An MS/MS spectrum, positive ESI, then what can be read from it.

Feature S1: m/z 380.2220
'107.0491' '1.00' (C7H7O+)
'121.1012' '0.14' (C9H13+)
'135.1168' '0.39' (C10H15+)
'175.1481' '0.21' (C13H19+)
'192.1019' '0.61' (C11H14NO2+ (C13H16O lost))
'246.1125' '0.29' (C14H16NO3+ (C10H14 lost))
'274.1800' '0.16' (C17H24NO2+ (C7H6O lost))
'298.1436' '0.47' (C18H20NO3+ (C6H10 lost))
'324.1593' '0.14' (C20H22NO3+ (C4H8 lost))
'380.2217' '0.81' (precursor)
The ion is C24H30NO3+. RT 404 s.

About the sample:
Source given for the study: Alternaria
Acquired on: Q Exactive
Method: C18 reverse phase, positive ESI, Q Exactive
Time: 3 weeks
Extract: ethyl acetate
Material: fungal culture extract
Project: Chemical and Genetic Fungal Diversity
Tags: LCMS, ALTERNARIA
